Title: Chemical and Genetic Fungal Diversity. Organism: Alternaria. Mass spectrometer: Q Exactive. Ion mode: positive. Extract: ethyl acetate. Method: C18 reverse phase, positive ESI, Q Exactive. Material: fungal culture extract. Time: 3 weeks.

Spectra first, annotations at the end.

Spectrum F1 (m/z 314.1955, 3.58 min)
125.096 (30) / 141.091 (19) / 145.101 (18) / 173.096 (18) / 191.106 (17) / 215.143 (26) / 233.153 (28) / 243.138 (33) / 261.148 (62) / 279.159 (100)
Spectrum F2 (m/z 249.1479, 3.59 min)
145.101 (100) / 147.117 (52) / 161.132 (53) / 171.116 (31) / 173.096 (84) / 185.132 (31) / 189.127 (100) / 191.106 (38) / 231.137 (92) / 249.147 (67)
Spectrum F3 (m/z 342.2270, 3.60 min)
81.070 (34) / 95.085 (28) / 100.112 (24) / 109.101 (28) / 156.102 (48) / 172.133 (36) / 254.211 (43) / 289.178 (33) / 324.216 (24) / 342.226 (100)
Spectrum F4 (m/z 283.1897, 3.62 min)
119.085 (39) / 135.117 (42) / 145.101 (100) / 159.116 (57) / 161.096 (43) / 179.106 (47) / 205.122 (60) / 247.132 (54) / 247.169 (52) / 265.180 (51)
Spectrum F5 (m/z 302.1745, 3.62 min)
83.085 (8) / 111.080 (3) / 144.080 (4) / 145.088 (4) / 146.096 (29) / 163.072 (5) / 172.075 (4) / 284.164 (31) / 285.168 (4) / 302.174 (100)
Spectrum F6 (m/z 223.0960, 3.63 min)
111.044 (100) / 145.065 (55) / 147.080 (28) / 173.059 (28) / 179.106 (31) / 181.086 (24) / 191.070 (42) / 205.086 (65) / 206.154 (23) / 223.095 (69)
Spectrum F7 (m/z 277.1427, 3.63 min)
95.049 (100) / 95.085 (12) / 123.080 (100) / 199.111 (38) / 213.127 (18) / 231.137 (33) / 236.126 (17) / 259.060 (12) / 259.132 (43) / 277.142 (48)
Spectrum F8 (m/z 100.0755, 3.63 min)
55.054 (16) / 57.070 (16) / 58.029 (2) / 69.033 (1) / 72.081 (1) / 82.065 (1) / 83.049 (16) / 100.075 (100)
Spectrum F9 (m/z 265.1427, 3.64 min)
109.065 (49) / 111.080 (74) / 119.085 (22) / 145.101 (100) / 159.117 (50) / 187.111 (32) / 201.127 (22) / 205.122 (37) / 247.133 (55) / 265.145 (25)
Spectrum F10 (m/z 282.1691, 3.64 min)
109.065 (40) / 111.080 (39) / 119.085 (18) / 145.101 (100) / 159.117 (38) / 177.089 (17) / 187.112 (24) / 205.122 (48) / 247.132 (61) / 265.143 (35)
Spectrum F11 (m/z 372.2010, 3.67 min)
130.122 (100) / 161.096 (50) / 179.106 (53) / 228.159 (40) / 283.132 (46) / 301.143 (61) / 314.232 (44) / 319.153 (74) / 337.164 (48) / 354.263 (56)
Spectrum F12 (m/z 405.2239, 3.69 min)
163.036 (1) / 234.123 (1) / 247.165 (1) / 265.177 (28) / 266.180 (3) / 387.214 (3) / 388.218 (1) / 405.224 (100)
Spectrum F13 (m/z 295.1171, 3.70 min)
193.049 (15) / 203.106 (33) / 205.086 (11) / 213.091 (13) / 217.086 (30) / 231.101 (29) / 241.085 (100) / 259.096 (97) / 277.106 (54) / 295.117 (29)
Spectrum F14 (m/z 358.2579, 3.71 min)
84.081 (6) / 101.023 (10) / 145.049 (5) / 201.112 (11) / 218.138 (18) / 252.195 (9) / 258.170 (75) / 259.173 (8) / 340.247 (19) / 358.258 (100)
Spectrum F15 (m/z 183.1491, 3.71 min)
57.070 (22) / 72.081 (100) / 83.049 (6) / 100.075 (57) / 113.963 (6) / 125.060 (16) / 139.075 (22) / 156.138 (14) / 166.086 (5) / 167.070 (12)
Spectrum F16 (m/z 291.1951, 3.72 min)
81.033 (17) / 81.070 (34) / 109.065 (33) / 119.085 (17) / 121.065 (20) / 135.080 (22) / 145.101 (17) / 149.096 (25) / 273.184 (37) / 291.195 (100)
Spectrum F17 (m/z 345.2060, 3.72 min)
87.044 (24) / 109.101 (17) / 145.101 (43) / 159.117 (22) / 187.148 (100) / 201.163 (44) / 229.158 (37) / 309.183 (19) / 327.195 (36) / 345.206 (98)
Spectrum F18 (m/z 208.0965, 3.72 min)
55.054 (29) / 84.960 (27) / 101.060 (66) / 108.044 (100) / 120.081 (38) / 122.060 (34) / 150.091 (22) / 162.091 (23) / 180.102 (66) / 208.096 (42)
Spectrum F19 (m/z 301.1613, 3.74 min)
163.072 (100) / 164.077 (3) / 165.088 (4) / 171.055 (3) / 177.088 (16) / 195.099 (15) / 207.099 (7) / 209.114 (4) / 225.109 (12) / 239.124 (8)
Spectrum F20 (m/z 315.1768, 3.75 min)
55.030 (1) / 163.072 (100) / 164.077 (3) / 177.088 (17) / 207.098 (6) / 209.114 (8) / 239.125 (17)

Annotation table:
F1 (314.1955): Ion C16H28NO5+, likely [M+NH4]+ of C16H24O5; structure open. Estimated probability 0.98.
Assigned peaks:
  279.159 C16H23O4+
  261.148 C16H21O3+
  243.138 C16H19O2+
  233.153 C15H21O2+
  215.143 C15H19O+
  145.101 C11H13+
  141.091 C8H13O2+
  125.096 C8H13O+
F2 (249.1479): Composition C15H21O3+; not identified further. Estimated probability 1.00.
Assigned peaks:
  249.147 C15H21O3+ precursor
  231.137 C15H19O2+
  191.106 C12H15O2+
  189.127 C13H17O+
  185.132 C14H17+
  173.096 C12H13O+
  171.116 C13H15+
  161.132 C12H17+
  147.117 C11H15+
  145.101 C11H13+
F3 (342.2270): Composition C18H32NO5+; not identified further.
Assigned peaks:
  342.226 C18H32NO5+ precursor
  324.216 C18H30NO4+
  289.178 C18H25O3+
  254.211 C15H28NO2+
  172.133 C9H18NO2+
  156.102 C8H14NO2+
  109.101 C8H13+
  95.085 C7H11+
  81.070 C6H9+
F4 (283.1897): Ion C16H27O4+, likely [M+H]+ of C16H26O4; structure open.
Assigned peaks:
  265.180 C16H25O3+
  247.169 C16H23O2+
  205.122 C13H17O2+
  179.106 C11H15O2+
  145.101 C11H13+
  135.117 C10H15+
  119.085 C9H11+
F5 (302.1745): Ion C18H24NO3+, likely [M+H]+ of C18H23NO3; structure open. Estimated probability 0.73.
Assigned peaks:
  302.174 C18H24NO3+ precursor
  284.164 C18H22NO2+
  172.075 C11H10NO+
  146.096 C10H12N+
  145.088 C10H11N+•
  144.080 C10H10N+
  111.080 C7H11O+
  83.085 C6H11+
F6 (223.0960): Ion C12H15O4+, likely [M+H]+ of C12H14O4; structure open.
Assigned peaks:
  223.095 C12H15O4+ precursor
  205.086 C12H13O3+
  191.070 C11H11O3+
  181.086 C10H13O3+
  179.106 C11H15O2+
  173.059 C11H9O2+
  147.080 C10H11O+
  145.065 C10H9O+
  111.044 C6H7O2+
F7 (277.1427): Composition C16H21O4+; not identified further. Estimated probability 0.99.
Assigned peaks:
  277.142 C16H21O4+ precursor
  259.132 C16H19O3+
  231.137 C15H19O2+
  213.127 C15H17O+
  199.111 C14H15O+
  123.080 C8H11O+
  95.085 C7H11+
  95.049 C6H7O+
F8 (100.0755): Composition C5H10NO+; not identified further. Estimated probability 1.00.
Assigned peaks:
  100.075 C5H10NO+ precursor
  83.049 C5H7O+
  82.065 C5H8N+
  72.081 C4H10N+
  69.033 C4H5O+
  58.029 C2H4NO+
  57.070 C4H9+
  55.054 C4H7+
F9 (265.1427): Composition C15H21O4+; not identified further. Estimated probability 1.00.
Assigned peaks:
  265.145 C15H21O4+ precursor
  247.133 C15H19O3+
  205.122 C13H17O2+
  201.127 C14H17O+
  187.111 C13H15O+
  159.117 C12H15+
  145.101 C11H13+
  119.085 C9H11+
  111.080 C7H11O+
  109.065 C7H9O+
F10 (282.1691): Composition C15H24NO4+; not identified further.
Assigned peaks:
  265.143 C15H21O4+
  247.132 C15H19O3+
  205.122 C13H17O2+
  187.112 C13H15O+
  159.117 C12H15+
  145.101 C11H13+
  119.085 C9H11+
  111.080 C7H11O+
  109.065 C7H9O+
F11 (372.2010): Composition C18H30NO7+; not identified further.
Assigned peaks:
  337.164 C18H25O6+
  319.153 C18H23O5+
  301.143 C18H21O4+
  283.132 C18H19O3+
  228.159 C12H22NO3+
  179.106 C11H15O2+
  161.096 C11H13O+
F12 (405.2239): Ion C21H34NaO6+, likely [M+Na]+ of C21H34O6; structure open. Class: Prenol lipids. Estimated probability 0.97.
Assigned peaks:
  405.224 C21H34NaO6+ precursor
  387.214 C21H32NaO5+
  265.177 C14H26NaO3+
  163.036 C7H8NaO3+
Ranked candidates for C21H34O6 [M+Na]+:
  BCA 6, CC(CCC(O)C(C)(C)O)C1=CCC(C)(O)C1CC1=C(O)C(O)CCC1=O (0.07)
  Bicycloalternarene B, CC(=CCCC(C)(O)C1CC2=C(CCC(O)C2=O)O1)CCC(O)C(C)(C)O (0.04)
  Bicycloalternarene A, CC(C)=CCCC(C)(O)C(O)CCC(C)(O)C1CC2=C(CCC(O)C2=O)O1 (0.04)
  none of these (0.85)
F13 (295.1171): Composition C15H19O6+; not identified further. Estimated probability 1.00.
Assigned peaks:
  295.117 C15H19O6+ precursor
  277.106 C15H17O5+
  259.096 C15H15O4+
  241.085 C15H13O3+
  231.101 C14H15O3+
  217.086 C13H13O3+
  213.091 C14H13O2+
  205.086 C12H13O3+
  203.106 C13H15O2+
  193.049 C10H9O4+
F14 (358.2579): Ion C19H36NO5+, likely [M+H]+ of C19H35NO5; structure open. Estimated probability 0.95.
Assigned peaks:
  358.258 C19H36NO5+ precursor
  340.247 C19H34NO4+
  258.170 C13H24NO4+
  252.195 C15H26NO2+
  218.138 C10H20NO4+
  201.112 C10H17O4+
  145.049 C6H9O4+
  101.023 C4H5O3+
  84.081 C5H10N+
Ranked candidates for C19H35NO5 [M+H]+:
  CCCCOC(=O)CCC(=O)OCCN1C(C)(C)CC(O)CC1(C)C (in silico) (0.20)
  CC(C)COC(=O)CCC(=O)OCCN1C(C)(C)CC(O)CC1(C)C (in silico) (0.03)
  none of these (0.77)
F15 (183.1491): Composition C10H19N2O+; not identified further. Estimated probability 1.00.
Assigned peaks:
  156.138 C9H18NO+
  100.075 C5H10NO+
  83.049 C5H7O+
  72.081 C4H10N+
  57.070 C4H9+
F16 (291.1951): Composition C18H27O3+; not identified further. Estimated probability 1.00.
Assigned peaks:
  291.195 C18H27O3+ precursor
  273.184 C18H25O2+
  149.096 C10H13O+
  145.101 C11H13+
  135.080 C9H11O+
  121.065 C8H9O+
  119.085 C9H11+
  109.065 C7H9O+
  81.070 C6H9+
  81.033 C5H5O+
F17 (345.2060): Composition C21H29O4+; not identified further.
Assigned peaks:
  345.206 C21H29O4+ precursor
  327.195 C21H27O3+
  309.183 C21H25O2+
  229.158 C16H21O+
  201.163 C15H21+
  187.148 C14H19+
  159.117 C12H15+
  145.101 C11H13+
  109.101 C8H13+
  87.044 C4H7O2+
F18 (208.0965): Composition C11H14NO3+; not identified further.
Assigned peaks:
  208.096 C11H14NO3+ precursor
  180.102 C10H14NO2+
  162.091 C10H12NO+
  150.091 C9H12NO+
  122.060 C7H8NO+
  120.081 C8H10N+
  108.044 C6H6NO+
  101.060 C5H9O2+
  55.054 C4H7+
Ranked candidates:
  5-[2-formyl-5-(hydroxymethyl)pyrrol-1-yl]pentanoic acid, O=Cc1ccc(CO)n1CCCCC(=O)O as [M+H-H2O]+ (in silico) (0.06)
  CC(C)C1C(=O)OCc2ccc(C=O)n21 as [M+H]+ (0.06)
  CC(CC(=O)O)Cn1c(C=O)ccc1CO as [M+H-H2O]+ (in silico) (0.03)
  none of these (0.85)
F19 (301.1613): Ion C11H21N6O4+, likely [M+H]+ of C11H20N6O4; structure open.
Assigned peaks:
  239.124 C9H15N6O2+
  225.109 C8H13N6O2+
  207.099 C8H11N6O+
  195.099 C7H11N6O+
  163.072 C6H7N6+
Ranked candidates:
  COCNc1nc(N(CO)COC)nc(N(CO)COC)n1 as [M+H-H2O]+ (0.18)
  COCNc1nc(NC(C)=O)nc(N(COC)COC)n1 as [M+H]+ (0.07)
  COCN(CO)c1nc(NCO)nc(N(COC)COC)n1 as [M+H-H2O]+ (0.06)
  COCNc1nc(N(C)COC)nc(N(C=O)COC)n1 as [M+H]+ (0.04)
  none of these (0.65)
F20 (315.1768): Composition C12H23N6O4+; not identified further. Another ion of the same compound would help confirm this. Estimated probability 0.92.
Assigned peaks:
  239.125 C9H15N6O2+
  209.114 C8H13N6O+
  163.072 C6H7N6+
